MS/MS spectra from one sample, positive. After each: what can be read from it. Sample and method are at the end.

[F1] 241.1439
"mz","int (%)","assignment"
"81.0702","17","C6H9+"
"93.0701","18","C7H9+"
"95.0857","22","C7H11+"
"107.0858","33","C8H11+"
"109.0650","28","C7H9O+"
"109.1015","23","C8H13+"
"113.0599","20","C6H9O2+"
"121.1014","100",""
"123.0807","62",""
"123.1170","28","C9H15+"
"125.0963","20","C8H13O+"
"133.1015","17","C10H13+"
"139.1120","26","C9H15O+"
"145.1014","16","C11H13+ (loss of C2H8O4)"
"149.0965","19","C10H13O+ (loss of C3H8O3)"
"163.1122","21","C11H15O+ (loss of C2H6O3)"
"183.1020","35","C10H15O3+ (loss of C3H6O)"
"223.1331","32","C13H19O3+ (loss of H2O)"
Identity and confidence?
Ion C13H21O4+, likely [M+H]+ of C13H20O4; structure open. (p = 0.80). Retention 7.4 min.

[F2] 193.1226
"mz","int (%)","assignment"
"93.0701","19","C7H9+"
"105.0701","29","C8H9+ (loss of C4H8O2)"
"107.0857","29","C8H11+ (loss of C4H6O2)"
"109.0650","13","C7H9O+ (loss of C5H8O)"
"109.1015","17","C8H13+ (loss of C4H4O2)"
"119.0858","53","C9H11+ (loss of C3H6O2)"
"121.1014","22",""
"123.0807","19",""
"123.1170","28","C9H15+ (loss of C3H2O2)"
"133.1014","50","C10H13+ (loss of C2H4O2)"
"135.0807","26","C9H11O+ (loss of C3H6O)"
"147.1171","98","C11H15+ (loss of CH2O2)"
"151.0758","13","C9H11O2+ (loss of C3H6)"
"151.1120","36","C10H15O+ (loss of C2H2O)"
"157.1015","24","C12H13+ (loss of 2 H2O)"
"175.0762","16",""
"175.1121","100","C12H15O+ (loss of H2O)"
"193.1225","79","C12H17O2+ precursor"
Annotation?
Composition C12H17O2+; not identified further. (p = 1.00). Retention 7.5 min.

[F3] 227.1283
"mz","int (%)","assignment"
"81.0702","37","C6H9+"
"107.0858","69","C8H11+"
"109.0650","67","C7H9O+"
"109.1015","39","C8H13+"
"113.0600","39","C6H9O2+"
"121.1014","100",""
"123.0807","60",""
"125.0600","91","C7H9O2+"
"125.0964","54","C8H13O+"
"135.1171","32","C10H15+ (loss of C2H4O4)"
"139.1120","35","C9H15O+ (loss of C3H4O3)"
"149.0964","40","C10H13O+ (loss of C2H6O3)"
"149.1328","70","C11H17+ (loss of CH2O4)"
"163.1486","32",""
"167.1070","57","C10H15O2+ (loss of C2H4O2)"
"169.0863","44","C9H13O3+ (loss of C3H6O)"
"191.1434","62",""
"209.1541","72",""
Which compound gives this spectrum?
Composition C12H19O4+; not identified further. (p = 0.99). Retention 7.5 min.

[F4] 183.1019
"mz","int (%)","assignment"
"81.0702","12","C6H9+"
"85.0650","4","C5H9O+ (loss of C5H6O2)"
"93.0701","4","C7H9+ (loss of C3H6O3)"
"95.0857","15","C7H11+ (loss of C3H4O3)"
"99.0806","5","C6H11O+ (loss of C4H4O2)"
"107.0857","7","C8H11+ (loss of C2H4O3)"
"109.0650","11","C7H9O+ (loss of C3H6O2)"
"109.1014","7","C8H13+ (loss of C2H2O3)"
"113.0599","5","C6H9O2+ (loss of C4H6O)"
"113.9638","6",""
"119.0857","4","C9H11+ (loss of CH2O2 + H2O)"
"123.0807","18",""
"123.1170","12",""
"125.0964","6","C8H13O+ (loss of C2H2O2)"
"137.0964","6","C9H13O+ (loss of CH2O2)"
"137.1328","4",""
"165.0913","5","C10H13O2+ (loss of H2O)"
"183.1019","100","C10H15O3+ precursor"
Which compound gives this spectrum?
Composition C10H15O3+; not identified further. (p = 0.99). Retention 7.5 min.

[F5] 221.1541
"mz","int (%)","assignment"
"95.0493","4","C6H7O+"
"105.0701","7","C8H9+"
"107.0857","3",""
"121.1014","12",""
"123.0806","13",""
"145.1014","55","C11H13+ (loss of C3H8O2)"
"161.1328","3",""
"163.1120","100","C11H15O+ (loss of C3H6O)"
"221.1536","4","C14H21O2+ precursor"
What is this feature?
Composition C14H21O2+; not identified further. (p = 1.00). Retention 7.5 min.

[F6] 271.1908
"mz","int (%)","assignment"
"95.0857","32","C7H11+"
"107.0857","38","C8H11+"
"109.1014","97","C8H13+"
"113.0599","33","C6H9O2+"
"119.0858","34","C9H11+"
"121.1014","31",""
"123.0807","40",""
"125.0964","42","C8H13O+"
"137.0963","65","C9H13O+"
"149.1328","86","C11H17+"
"153.1277","37","C10H17O+"
"159.1172","39","C12H15+"
"177.1277","45","C12H17O+ (loss of C3H10O3)"
"195.1383","100","C12H19O2+ (loss of C3H8O2)"
"196.1053","30",""
"213.1487","65","C12H21O3+ (loss of C3H6O)"
"235.1698","34","C15H23O2+ (loss of 2 H2O)"
"253.1806","33","C15H25O3+ (loss of H2O)"
What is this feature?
Composition C15H27O4+; not identified further. (p = 1.00). Retention 7.6 min.

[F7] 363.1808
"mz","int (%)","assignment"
"81.0701","17","C6H9+"
"93.0701","15","C7H9+"
"95.0857","20","C7H11+"
"107.0859","20","C8H11+"
"109.0649","16","C7H9O+"
"109.1014","17","C8H13+"
"119.0859","18","C9H11+"
"121.1016","15",""
"161.0966","18","C11H13O+"
"257.1539","22","C17H21O2+"
"271.1697","21","C18H23O2+ (loss of C2H4O4)"
"281.1539","18","C19H21O2+ (loss of CH6O4)"
"285.1489","21","C18H21O3+ (loss of C2H6O3)"
"299.1644","27","C19H23O3+ (loss of CH2O2 + H2O)"
"317.1755","27","C19H25O4+ (loss of CH2O2)"
"327.1597","27","C20H23O4+ (loss of 2 H2O)"
"345.1698","54","C20H25O5+ (loss of H2O)"
"363.1795","100","C20H27O6+ precursor"
Best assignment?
Ion C20H27O6+, likely [M+H]+ of C20H26O6; structure open. (p = 0.83). Retention 7.5 min.

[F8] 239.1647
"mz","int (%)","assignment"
"85.0287","16","C4H5O2+"
"89.0599","36",""
"95.0493","27","C6H7O+"
"95.0857","26","C7H11+"
"105.0337","100","C7H5O+"
"107.0857","14","C8H11+"
"109.1014","18","C8H13+"
"121.1014","15",""
"123.0807","35",""
"133.0861","14",""
"133.1014","14","C10H13+"
"137.0963","22","C9H13O+"
"161.0965","15","C11H13O+ (loss of C3H10O2)"
"163.0756","86",""
"179.0710","13",""
"179.1069","43","C11H15O2+ (loss of C3H8O)"
"221.1540","40","C14H21O2+ (loss of H2O)"
"239.1648","30","C14H23O3+ precursor"
Identity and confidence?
Composition C14H23O3+; not identified further. (p = 1.00). Retention 7.5 min.

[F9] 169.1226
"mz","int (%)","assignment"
"79.0545","6","C6H7+ (loss of C4H10O2)"
"81.0702","70","C6H9+ (loss of C4H8O2)"
"83.0858","9","C6H11+ (loss of C4H6O2)"
"85.0650","8","C5H9O+ (loss of C5H8O)"
"93.0701","9","C7H9+ (loss of C3H8O2)"
"95.0857","76","C7H11+ (loss of C3H6O2)"
"99.0442","6","C5H7O2+ (loss of C5H10)"
"107.0857","10","C8H11+ (loss of C2H6O2)"
"109.0650","45","C7H9O+ (loss of C3H8O)"
"109.1014","47","C8H13+ (loss of C2H4O2)"
"111.0442","7","C6H7O2+ (loss of C4H10)"
"111.0806","9","C7H11O+ (loss of C3H6O)"
"113.0598","97","C6H9O2+ (loss of C4H8)"
"123.0807","20",""
"123.1170","100","C9H15+ (loss of CH2O2)"
"127.0756","6","C7H11O2+ (loss of C3H6)"
"133.1013","12","C10H13+ (loss of 2 H2O)"
"151.1120","18","C10H15O+ (loss of H2O)"
What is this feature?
Composition C10H17O2+; not identified further. (p = 1.00). Retention 7.5 min.

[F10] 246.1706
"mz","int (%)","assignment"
"81.0702","7","C6H9+"
"93.0701","4",""
"95.0857","25","C7H11+"
"107.0858","4",""
"109.0650","5","C7H9O+"
"109.1015","12","C8H13+"
"113.0599","71","C6H9O2+"
"123.1171","49","C9H15+"
"133.1015","6","C10H13+"
"151.1121","90","C10H15O+ (loss of C2H9NO3)"
"169.1227","100","C10H17O2+ (loss of C2H7NO2)"
"179.1068","3",""
"229.1440","9","C12H21O4+ (loss of NH3)"
What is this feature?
Composition C12H24NO4+; not identified further. (p = 1.00). Retention 7.4 min.

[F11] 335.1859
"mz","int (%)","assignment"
"93.0701","15","C7H9+"
"95.0857","18","C7H11+"
"107.0857","17","C8H11+"
"109.0651","17","C7H9O+"
"109.1015","19","C8H13+"
"121.1015","16",""
"123.0809","19",""
"133.1013","15","C10H13+"
"135.0807","14","C9H11O+"
"145.1014","14","C11H13+"
"159.1175","14","C12H15+"
"243.1387","15","C16H19O2+ (loss of C3H8O3)"
"271.1702","23","C18H23O2+ (loss of CH2O2 + H2O)"
"289.1803","19","C18H25O3+ (loss of CH2O2)"
"299.1646","24","C19H23O3+ (loss of 2 H2O)"
"317.1388","17",""
"317.1754","39","C19H25O4+ (loss of H2O)"
"335.1848","100","C19H27O5+ precursor"
Annotation?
Composition C19H27O5+; not identified further. (p = 1.00). Retention 7.5 min.

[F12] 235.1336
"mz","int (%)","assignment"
"93.0700","18","C7H9+"
"107.0857","24","C8H11+"
"109.0650","23","C7H9O+"
"119.0858","24","C9H11+"
"123.0807","46",""
"133.1016","33","C10H13+"
"135.0808","24","C9H11O+"
"147.1172","25","C11H15+ (loss of C3H4O3)"
"149.0965","23","C10H13O+ (loss of C4H6O2)"
"151.1120","18","C10H15O+ (loss of C4H4O2)"
"157.1016","21","C12H13+ (loss of C2H6O3)"
"173.1327","18","C13H17+ (loss of CH2O3)"
"175.1121","78","C12H15O+ (loss of C2H4O2)"
"177.0914","62","C11H13O2+ (loss of C3H6O)"
"189.1277","36","C13H17O+ (loss of CH2O2)"
"193.1224","43",""
"217.1229","43","C14H17O2+ (loss of H2O)"
"235.1326","100","C14H19O3+ precursor"
Which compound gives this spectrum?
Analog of Eremofortin B (C=C(C)C1CC2(C)C(=CC1=O)C1OC1C(O)C2C); mass difference -14.0157, -CH2. 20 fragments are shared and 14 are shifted. Likely C14H18O3, observed as [M+H]+. The link is tentative. Retention 7.4 min.

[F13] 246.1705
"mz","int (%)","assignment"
"81.0702","5","C6H9+"
"95.0857","15","C7H11+"
"109.1014","9","C8H13+"
"111.0807","5","C7H11O+"
"113.0599","100","C6H9O2+"
"123.1170","35","C9H15+"
"133.1014","4",""
"151.1121","53","C10H15O+ (loss of C2H9NO3)"
"169.1226","86","C10H17O2+ (loss of C2H7NO2)"
"179.1070","19","C11H15O2+ (loss of CH9NO2)"
"183.1382","4",""
"215.1282","4","C11H19O4+ (loss of CH5N)"
"229.1439","7","C12H21O4+ (loss of NH3)"
What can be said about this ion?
Composition C12H24NO4+; not identified further. (p = 1.00). Retention 7.6 min.

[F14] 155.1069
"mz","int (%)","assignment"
"81.0702","8","C6H9+ (loss of C3H6O2)"
"95.0493","10","C6H7O+ (loss of C3H8O)"
"95.0857","14","C7H11+ (loss of C2H4O2)"
"97.0650","4","C6H9O+ (loss of C3H6O)"
"109.0650","5","C7H9O+ (loss of C2H6O)"
"109.1014","100","C8H13+ (loss of CH2O2)"
"113.0599","9","C6H9O2+ (loss of C3H6)"
"137.0964","34","C9H13O+ (loss of H2O)"
"155.1069","14","C9H15O2+ precursor"
Which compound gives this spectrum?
Composition C9H15O2+; not identified further. (p = 1.00). Retention 7.5 min.

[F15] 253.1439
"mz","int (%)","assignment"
"95.0857","20","C7H11+"
"99.0806","34","C6H11O+"
"107.0857","32","C8H11+"
"109.1014","13","C8H13+"
"111.0807","14","C7H11O+"
"113.0599","49","C6H9O2+"
"121.1014","14",""
"123.0807","100",""
"133.1013","15","C10H13+"
"135.0807","14","C9H11O+"
"141.0913","67","C8H13O2+"
"147.1171","22","C11H15+"
"175.1121","25","C12H15O+ (loss of C2H6O3)"
"177.0916","16","C11H13O2+ (loss of C3H8O2)"
"189.1278","14","C13H17O+ (loss of CH2O2 + H2O)"
"193.1228","19","C12H17O2+ (loss of C2H4O2)"
"235.1335","18","C14H19O3+ (loss of H2O)"
"253.1430","21","C14H21O4+ precursor"
What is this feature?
Composition C14H21O4+; not identified further. (p = 0.99). Retention 7.6 min.

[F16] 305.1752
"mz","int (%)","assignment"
"107.0857","15","C8H11+"
"109.0652","16","C7H9O+"
"135.0806","13","C9H11O+"
"157.1013","12","C12H13+"
"159.1172","15","C12H15+"
"163.0757","17","C10H11O2+"
"177.1278","27","C12H17O+"
"181.0863","24","C10H13O3+"
"201.1276","13","C14H17O+"
"205.1225","20","C13H17O2+"
"241.1594","13","C17H21O+ (loss of CH2O2 + H2O)"
"245.1160","24",""
"245.1544","16","C16H21O2+ (loss of C2H4O2)"
"247.1331","12","C15H19O3+ (loss of C3H6O)"
"259.1698","42","C17H23O2+ (loss of CH2O2)"
"269.1540","12","C18H21O2+ (loss of 2 H2O)"
"287.1645","42","C18H23O3+ (loss of H2O)"
"305.1744","100","C18H25O4+ precursor"
Annotation?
Composition C18H25O4+; not identified further. (p = 1.00). Retention 7.6 min.

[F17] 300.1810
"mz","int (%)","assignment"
"89.0599","5","C4H9O2+"
"107.0857","4","C8H11+"
"121.1014","5",""
"123.0807","100",""
"133.0864","4",""
"137.0963","4","C9H13O+"
"167.1071","4","C10H15O2+"
"173.1327","4",""
"177.1279","5","C12H17O+"
"179.1069","5","C11H15O2+"
"183.1021","4",""
"201.1274","4",""
"207.1019","8","C12H15O3+ (loss of C3H11NO2)"
"219.1384","7","C14H19O2+ (loss of CH7NO3)"
"223.1334","9","C13H19O3+ (loss of C2H7NO2)"
"225.1126","16","C12H17O4+ (loss of C3H9NO)"
"265.1440","28","C15H21O4+ (loss of H2O + NH3)"
"283.1533","16",""
Which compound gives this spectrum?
Ion C15H26NO5+, likely [M+NH4]+ of C15H22O5; structure open. (p = 0.98). Retention 7.7 min.
Candidates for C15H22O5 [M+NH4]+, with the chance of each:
- artemisinin, CC1CCC2C(C)C(=O)OC3OC4(C)CCC1C32OO4 (0.06)
- CC1CCC2C(C)C(=O)OC3OC4CC1C32OC4(C)O (0.04)
- none of these (0.90)

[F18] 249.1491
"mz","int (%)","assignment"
"83.0858","8","C6H11+"
"93.0701","4",""
"95.0494","100","C6H7O+"
"107.0857","7","C8H11+"
"111.0807","13","C7H11O+"
"119.0858","8","C9H11+"
"123.0444","4",""
"125.0964","4","C8H13O+"
"137.0964","5","C9H13O+"
"153.0913","9","C9H13O2+ (loss of C6H8O)"
"165.0913","6","C10H13O2+ (loss of C5H8O)"
"189.1278","7","C13H17O+ (loss of C2H4O2)"
"191.1070","5","C12H15O2+ (loss of C3H6O)"
"203.1436","7","C14H19O+ (loss of CH2O2)"
"207.1382","11","C13H19O2+ (loss of C2H2O)"
"231.1022","4",""
"231.1383","8","C15H19O2+ (loss of H2O)"
"249.1481","46","C15H21O3+ precursor"
What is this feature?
Composition C15H21O3+; not identified further. (p = 1.00). Retention 7.6 min.

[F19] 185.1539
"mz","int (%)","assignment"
"79.0546","4","C6H7+"
"81.0702","21","C6H9+"
"83.0858","9","C6H11+"
"85.0650","12","C5H9O+"
"93.0701","18","C7H9+ (loss of C4H12O2)"
"95.0857","11","C7H11+ (loss of C4H10O2)"
"97.0650","5","C6H9O+ (loss of C5H12O)"
"97.1014","5","C7H13+ (loss of C4H8O2)"
"107.0857","28","C8H11+ (loss of C3H10O2)"
"109.1014","66","C8H13+ (loss of C3H8O2)"
"111.0807","5","C7H11O+ (loss of C4H10O)"
"121.1014","19",""
"123.1170","100","C9H15+ (loss of C2H6O2)"
"125.0962","6","C8H13O+ (loss of C3H8O)"
"127.1118","6","C8H15O+ (loss of C3H6O)"
"149.1328","35","C11H17+ (loss of 2 H2O)"
"167.1434","19","C11H19O+ (loss of H2O)"
"185.1539","22","C11H21O2+ precursor"
What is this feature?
Composition C11H21O2+; not identified further. (p = 1.00). Retention 7.6 min.

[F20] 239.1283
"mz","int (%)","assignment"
"83.0494","9","C5H7O+"
"89.0599","17","C4H9O2+"
"107.0857","6","C8H11+"
"109.0651","9","C7H9O+"
"109.1014","10","C8H13+"
"121.1014","37",""
"123.0807","100",""
"133.0861","7","C6H13O3+"
"137.0963","8","C9H13O+"
"145.1014","13","C11H13+ (loss of C2H6O4)"
"163.1121","43","C11H15O+ (loss of C2H4O3)"
"179.1070","18","C11H15O2+ (loss of C2H4O2)"
"181.0863","8","C10H13O3+ (loss of C3H6O)"
"193.1226","7","C12H17O2+ (loss of CH2O2)"
"197.1175","26","C11H17O3+ (loss of C2H2O)"
"221.1182","9","C13H17O3+ (loss of H2O)"
"221.1539","19",""
"239.1283","29","C13H19O4+ precursor"
Best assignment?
Ion C13H19O4+, likely [M+H]+ of C13H18O4; structure open. (p = 0.79). Retention 7.6 min.

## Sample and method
Source given for the study: environmental samples
Acquired on: Q Exactive
Material: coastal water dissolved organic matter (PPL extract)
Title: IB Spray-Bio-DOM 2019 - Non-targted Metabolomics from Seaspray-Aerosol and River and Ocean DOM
